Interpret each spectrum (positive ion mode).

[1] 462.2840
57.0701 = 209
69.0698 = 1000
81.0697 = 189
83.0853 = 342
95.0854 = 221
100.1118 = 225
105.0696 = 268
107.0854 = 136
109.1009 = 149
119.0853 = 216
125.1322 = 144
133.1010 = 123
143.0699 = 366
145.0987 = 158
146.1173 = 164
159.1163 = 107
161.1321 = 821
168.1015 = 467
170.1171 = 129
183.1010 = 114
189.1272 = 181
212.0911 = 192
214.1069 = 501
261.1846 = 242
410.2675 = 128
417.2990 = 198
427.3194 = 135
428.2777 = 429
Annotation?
C26H40NO6+; most likely C26H39NO6 as [M+H]+. No structure assigned. (p = 0.91). Eluted at 466 s.
Assigned peaks: 57.0701 C4H9+ | 69.0698 C5H9+ | 81.0697 C6H9+ | 83.0853 C6H11+ | 95.0854 C7H11+ | 100.1118 C6H14N+ | 105.0696 C8H9+ | 107.0854 C8H11+ | 109.1009 C8H13+ | 119.0853 C9H11+ | 125.1322 C9H17+ | 133.1010 C10H13+ | 143.0699 C7H11O3+ | 146.1173 C7H16NO2+ | 159.1163 C12H15+ | 161.1321 C12H17+ | 168.1015 C9H14NO2+ | 170.1171 C9H16NO2+ | 183.1010 C10H15O3+ | 189.1272 C13H17O+ | 212.0911 C10H14NO4+ | 214.1069 C10H16NO4+ | 261.1846 C17H25O2+

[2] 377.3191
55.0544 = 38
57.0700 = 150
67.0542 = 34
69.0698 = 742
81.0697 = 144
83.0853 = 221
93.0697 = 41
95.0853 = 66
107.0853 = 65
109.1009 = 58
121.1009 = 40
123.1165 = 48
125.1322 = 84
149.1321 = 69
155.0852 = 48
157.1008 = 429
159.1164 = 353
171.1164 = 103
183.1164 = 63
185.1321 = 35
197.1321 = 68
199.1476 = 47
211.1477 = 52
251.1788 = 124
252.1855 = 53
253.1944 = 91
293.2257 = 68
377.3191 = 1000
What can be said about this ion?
The ion is C28H41+. (p = 0.99). Eluted at 466 s.
Assigned peaks: 55.0544 C4H7+ | 57.0700 C4H9+ | 67.0542 C5H7+ | 69.0698 C5H9+ | 81.0697 C6H9+ | 83.0853 C6H11+ | 93.0697 C7H9+ | 95.0853 C7H11+ | 107.0853 C8H11+ | 109.1009 C8H13+ | 121.1009 C9H13+ | 123.1165 C9H15+ | 125.1322 C9H17+ | 149.1321 C11H17+ | 155.0852 C12H11+ | 157.1008 C12H13+ | 159.1164 C12H15+ | 171.1164 C13H15+ | 183.1164 C14H15+ | 185.1321 C14H17+ | 197.1321 C15H17+ | 199.1476 C15H19+ | 211.1477 C16H19+ | 251.1788 C19H23+ | 253.1944 C19H25+ | 293.2257 C22H29+ loss of C6H12 | 377.3191 C28H41+ precursor

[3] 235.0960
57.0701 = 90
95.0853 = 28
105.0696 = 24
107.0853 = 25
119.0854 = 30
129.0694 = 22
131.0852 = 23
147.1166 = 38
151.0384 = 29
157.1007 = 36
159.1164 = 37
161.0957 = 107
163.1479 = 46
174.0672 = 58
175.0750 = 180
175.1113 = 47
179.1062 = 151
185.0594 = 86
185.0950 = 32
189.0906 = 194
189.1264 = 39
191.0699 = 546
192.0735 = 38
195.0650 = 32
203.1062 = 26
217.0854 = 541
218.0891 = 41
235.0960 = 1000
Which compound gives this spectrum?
C13H15O4+; most likely C13H14O4 as [M+H]+. No structure assigned. (p = 0.83). Eluted at 467 s.
Assigned peaks: 57.0701 C4H9+ | 95.0853 C7H11+ | 105.0696 C8H9+ | 107.0853 C8H11+ | 119.0854 C9H11+ | 129.0694 C10H9+ | 131.0852 C10H11+ | 147.1166 C11H15+ loss of C2O4 | 151.0384 C8H7O3+ loss of C5H8O | 157.1007 C12H13+ loss of CH2O4 | 161.0957 C11H13O+ loss of C2H2O3 | 174.0672 C11H10O2+• | 175.0750 C11H11O2+ loss of C2H4O2 | 179.1062 C11H15O2+ loss of C2O2 | 185.0594 C12H9O2+ loss of CH6O2 | 189.0906 C12H13O2+ loss of CH2O2 | 191.0699 C11H11O3+ loss of C2H4O | 195.0650 C10H11O4+ loss of C3H4 | 217.0854 C13H13O3+ loss of H2O | 235.0960 C13H15O4+ precursor

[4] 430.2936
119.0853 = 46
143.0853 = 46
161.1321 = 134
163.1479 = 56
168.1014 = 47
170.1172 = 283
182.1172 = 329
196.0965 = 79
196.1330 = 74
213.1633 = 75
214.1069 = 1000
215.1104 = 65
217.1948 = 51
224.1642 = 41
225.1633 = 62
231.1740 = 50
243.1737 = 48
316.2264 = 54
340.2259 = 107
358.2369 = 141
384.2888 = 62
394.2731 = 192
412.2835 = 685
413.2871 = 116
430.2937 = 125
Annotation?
Level 2: C26H39NO4 | [M+H]+ | CCC(C)c1c(O)c(C(=O)C2C3C(C)CC(C)CC3C=CC2C2(C)OC2C)c(O)n1C. Eluted at 469 s.
Assigned peaks: 119.0853 C9H11+ | 143.0853 C11H11+ | 161.1321 C12H17+ | 163.1479 C12H19+ | 168.1014 C9H14NO2+ (piece *c1c(O)c(C(C)CC)n(C)c1O) | 170.1172 C9H16NO2+ (piece *c1c(O)c(C(C)CC)n(C)c1O) | 182.1172 C10H16NO2+ | 196.0965 C10H14NO3+ (piece *C(=O)c1c(O)c(C(C)CC)n(C)c1O) | 196.1330 C11H18NO2+ | 213.1633 C16H21+ | 214.1069 C10H16NO4+ | 217.1948 C16H25+ | 224.1642 C13H22NO2+ | 225.1633 C17H21+ | 231.1740 C16H23O+ | 243.1737 C17H23O+ | 316.2264 C20H30NO2+ | 340.2259 C22H30NO2+ loss of C4H10O2 | 358.2369 C22H32NO3+ (piece *C1C=CC2CC(C)CC(C)C2C1C(=O)c1c(O)c(C(C)CC)n(C)c1O) | 384.2888 C25H38NO2+ loss of CH2O2 | 394.2731 C26H36NO2+ loss of 2 H2O | 412.2835 C26H38NO3+ loss of H2O | 430.2937 C26H40NO4+ precursor

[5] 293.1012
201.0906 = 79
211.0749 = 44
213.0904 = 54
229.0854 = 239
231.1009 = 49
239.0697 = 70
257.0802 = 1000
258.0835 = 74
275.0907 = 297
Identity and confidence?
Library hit: Altenuene; C15H16O6; [M+H]+; COc1cc(O)c2c(c1)C1=CC(O)C(O)CC1(C)OC2=O. (Benzopyrans). Eluted at 474 s.
Assigned peaks: 201.0906 C13H13O2+ loss of C2H4O4 | 211.0749 C14H11O2+ loss of CH6O4 | 213.0904 C14H13O2+ loss of CH4O4 | 229.0854 C14H13O3+ loss of CH2O2 + H2O | 231.1009 C14H15O3+ loss of CH2O3 | 239.0697 C15H11O3+ loss of 3 H2O | 257.0802 C15H13O4+ loss of 2 H2O | 275.0907 C15H15O5+ loss of H2O

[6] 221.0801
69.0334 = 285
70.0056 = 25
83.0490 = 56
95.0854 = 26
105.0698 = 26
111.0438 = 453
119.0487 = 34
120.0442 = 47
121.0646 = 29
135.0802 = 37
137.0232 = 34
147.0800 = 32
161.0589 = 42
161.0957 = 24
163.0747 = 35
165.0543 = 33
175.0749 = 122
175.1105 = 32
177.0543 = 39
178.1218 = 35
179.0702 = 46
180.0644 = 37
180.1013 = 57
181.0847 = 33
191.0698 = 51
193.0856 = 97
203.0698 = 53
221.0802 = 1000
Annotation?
The ion is C12H13O4+. (p = 0.99). Eluted at 471 s.
Assigned peaks: 69.0334 C4H5O+ | 83.0490 C5H7O+ | 105.0698 C8H9+ | 111.0438 C6H7O2+ | 119.0487 C8H7O+ | 121.0646 C8H9O+ | 135.0802 C9H11O+ loss of C3H2O3 | 137.0232 C7H5O3+ loss of C5H8O | 147.0800 C10H11O+ loss of C2H2O3 | 161.0589 C10H9O2+ loss of C2H4O2 | 163.0747 C10H11O2+ loss of C2H2O2 | 165.0543 C9H9O3+ loss of C3H4O | 175.0749 C11H11O2+ loss of CH2O2 | 177.0543 C10H9O3+ loss of C2H4O | 179.0702 C10H11O3+ loss of C2H2O | 191.0698 C11H11O3+ loss of CH2O | 193.0856 C11H13O3+ loss of CO | 203.0698 C12H11O3+ loss of H2O | 221.0802 C12H13O4+ precursor

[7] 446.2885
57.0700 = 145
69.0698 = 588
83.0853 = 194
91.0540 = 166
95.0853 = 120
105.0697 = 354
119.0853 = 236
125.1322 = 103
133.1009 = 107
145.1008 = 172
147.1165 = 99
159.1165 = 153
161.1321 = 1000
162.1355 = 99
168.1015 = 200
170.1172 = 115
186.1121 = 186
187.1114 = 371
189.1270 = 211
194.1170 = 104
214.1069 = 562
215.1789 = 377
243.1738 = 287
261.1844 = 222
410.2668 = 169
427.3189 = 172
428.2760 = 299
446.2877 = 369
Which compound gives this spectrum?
The ion is C26H40NO5+. (p = 1.00). Eluted at 474 s.
Assigned peaks: 57.0700 C4H9+ | 69.0698 C5H9+ | 83.0853 C6H11+ | 91.0540 C7H7+ | 95.0853 C7H11+ | 105.0697 C8H9+ | 119.0853 C9H11+ | 125.1322 C9H17+ | 133.1009 C10H13+ | 145.1008 C11H13+ | 147.1165 C11H15+ | 159.1165 C12H15+ | 161.1321 C12H17+ | 168.1015 C9H14NO2+ | 170.1172 C9H16NO2+ | 186.1121 C9H16NO3+ | 187.1114 C13H15O+ | 189.1270 C13H17O+ | 194.1170 C11H16NO2+ | 214.1069 C10H16NO4+ | 215.1789 C16H23+ | 243.1738 C17H23O+ | 261.1844 C17H25O2+ | 410.2668 C26H36NO3+ loss of 2 H2O | 446.2877 C26H40NO5+ precursor

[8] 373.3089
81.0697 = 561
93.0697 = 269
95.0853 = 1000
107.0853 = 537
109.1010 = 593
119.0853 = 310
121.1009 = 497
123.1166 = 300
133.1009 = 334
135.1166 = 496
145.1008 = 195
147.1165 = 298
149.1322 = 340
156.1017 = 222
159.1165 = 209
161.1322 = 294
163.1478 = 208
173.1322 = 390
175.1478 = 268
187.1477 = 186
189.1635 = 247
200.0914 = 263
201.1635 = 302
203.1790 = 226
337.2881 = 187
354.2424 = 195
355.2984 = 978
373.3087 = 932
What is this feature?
The ion is C25H41O2+. (p = 1.00). Eluted at 471 s.
Assigned peaks: 81.0697 C6H9+ | 93.0697 C7H9+ | 95.0853 C7H11+ | 107.0853 C8H11+ | 109.1010 C8H13+ | 119.0853 C9H11+ | 121.1009 C9H13+ | 123.1166 C9H15+ | 133.1009 C10H13+ | 135.1166 C10H15+ | 145.1008 C11H13+ | 147.1165 C11H15+ | 149.1322 C11H17+ | 159.1165 C12H15+ | 161.1322 C12H17+ | 163.1478 C12H19+ | 173.1322 C13H17+ | 175.1478 C13H19+ | 187.1477 C14H19+ | 189.1635 C14H21+ | 201.1635 C15H21+ | 203.1790 C15H23+ | 337.2881 C25H37+ loss of 2 H2O | 355.2984 C25H39O+ loss of H2O | 373.3087 C25H41O2+ precursor

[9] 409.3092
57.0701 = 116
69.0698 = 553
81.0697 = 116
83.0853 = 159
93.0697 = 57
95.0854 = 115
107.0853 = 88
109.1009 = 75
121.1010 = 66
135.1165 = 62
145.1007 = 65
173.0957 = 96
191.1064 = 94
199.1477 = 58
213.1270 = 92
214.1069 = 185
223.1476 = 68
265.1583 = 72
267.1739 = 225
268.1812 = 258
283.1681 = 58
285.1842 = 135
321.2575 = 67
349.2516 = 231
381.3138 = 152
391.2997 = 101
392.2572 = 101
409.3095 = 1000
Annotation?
Best ion formula, uncertain: C28H41O2+. (p = 0.81). Eluted at 473 s.
Assigned peaks: 57.0701 C4H9+ | 69.0698 C5H9+ | 81.0697 C6H9+ | 83.0853 C6H11+ | 93.0697 C7H9+ | 95.0854 C7H11+ | 107.0853 C8H11+ | 109.1009 C8H13+ | 121.1010 C9H13+ | 135.1165 C10H15+ | 145.1007 C11H13+ | 173.0957 C12H13O+ | 191.1064 C12H15O2+ | 199.1477 C15H19+ | 213.1270 C15H17O+ | 223.1476 C17H19+ | 265.1583 C19H21O+ | 267.1739 C19H23O+ | 268.1812 C19H24O+• | 283.1681 C19H23O2+ | 285.1842 C19H25O2+ | 321.2575 C24H33+ loss of C4H8O2 | 349.2516 C25H33O+ loss of C3H8O | 381.3138 C27H41O+ loss of CO | 391.2997 C28H39O+ loss of H2O | 409.3095 C28H41O2+ precursor

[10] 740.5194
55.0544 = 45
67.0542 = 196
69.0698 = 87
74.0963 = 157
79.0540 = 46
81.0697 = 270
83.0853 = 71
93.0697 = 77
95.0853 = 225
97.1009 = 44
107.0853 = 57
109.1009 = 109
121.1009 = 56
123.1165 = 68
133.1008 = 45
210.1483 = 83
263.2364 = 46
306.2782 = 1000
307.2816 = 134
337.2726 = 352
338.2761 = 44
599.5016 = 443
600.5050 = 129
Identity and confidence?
Level 3: PE 36:4 | C41H74NO8P | [M+H]+. Eluted at 469 s.
Assigned peaks: 55.0544 C4H7+ | 67.0542 C5H7+ | 69.0698 C5H9+ | 74.0963 C4H12N+ | 79.0540 C6H7+ | 81.0697 C6H9+ | 83.0853 C6H11+ | 93.0697 C7H9+ | 95.0853 C7H11+ | 97.1009 C7H13+ | 107.0853 C8H11+ | 109.1009 C8H13+ | 121.1009 C9H13+ | 123.1165 C9H15+ | 133.1008 C10H13+ | 210.1483 C12H20NO2+ | 263.2364 C18H31O+ | 306.2782 C20H36NO+ | 337.2726 C21H37O3+ | 599.5016 C39H67O4+

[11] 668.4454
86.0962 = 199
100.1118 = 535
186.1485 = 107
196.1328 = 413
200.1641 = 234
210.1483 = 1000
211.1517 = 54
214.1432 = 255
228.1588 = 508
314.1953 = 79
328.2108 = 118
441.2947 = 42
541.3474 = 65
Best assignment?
The ion is C35H62N3O9+. Likely class: Peptidomimetics. (p = 1.00). Eluted at 477 s.
Assigned peaks: 86.0962 C5H12N+ | 100.1118 C6H14N+ | 186.1485 C10H20NO2+ | 196.1328 C11H18NO2+ | 200.1641 C11H22NO2+ | 210.1483 C12H20NO2+ | 214.1432 C11H20NO3+ | 228.1588 C12H22NO3+ | 314.1953 C16H28NO5+ | 328.2108 C17H30NO5+ | 441.2947 C23H41N2O6+ | 541.3474 C28H49N2O8+

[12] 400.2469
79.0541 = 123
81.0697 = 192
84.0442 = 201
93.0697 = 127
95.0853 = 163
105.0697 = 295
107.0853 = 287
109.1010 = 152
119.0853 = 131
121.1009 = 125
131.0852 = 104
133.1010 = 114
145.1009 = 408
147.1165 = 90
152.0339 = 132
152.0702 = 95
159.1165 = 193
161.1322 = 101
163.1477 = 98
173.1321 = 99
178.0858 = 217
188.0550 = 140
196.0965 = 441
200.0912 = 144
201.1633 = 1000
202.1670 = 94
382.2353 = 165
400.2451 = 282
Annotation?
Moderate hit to Altersetin, CC=CC=CC1C=CC2CC(C)CCC2C1(C)C(O)=C1C(=O)C(C(C)O)N=C1O; C24H33NO4 as [M+H]+. The formula is firmer than the structure. Could also be CC=CC=CC1C=CC2CC(C)CCC2C1(C)C(=O)c1c(O)[nH]c(C(C)O)c1O. Eluted at 472 s.
Assigned peaks: 79.0541 C6H7+ | 81.0697 C6H9+ | 84.0442 C4H6NO+ | 93.0697 C7H9+ | 95.0853 C7H11+ | 105.0697 C8H9+ | 107.0853 C8H11+ | 109.1010 C8H13+ | 119.0853 C9H11+ | 121.1009 C9H13+ | 131.0852 C10H11+ | 133.1010 C10H13+ | 145.1009 C11H13+ | 147.1165 C11H15+ | 152.0339 C7H6NO3+ | 152.0702 C8H10NO2+ | 159.1165 C12H15+ | 161.1322 C12H17+ | 163.1477 C12H19+ | 173.1321 C13H17+ | 178.0858 C10H12NO2+ | 196.0965 C10H14NO3+ | 201.1633 C15H21+ | 382.2353 C24H32NO3+ loss of H2O | 400.2451 C24H34NO4+ precursor

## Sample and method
Source: Alternaria
Acquired on: Q Exactive
Preparation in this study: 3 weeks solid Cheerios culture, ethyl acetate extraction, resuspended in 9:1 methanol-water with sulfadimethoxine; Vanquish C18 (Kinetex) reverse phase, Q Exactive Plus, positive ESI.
Time: 3 weeks
Extract: ethyl acetate
Material: fungal culture extract
Method: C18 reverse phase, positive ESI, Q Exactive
Data set: Chemical and Genetic Fungal Diversity
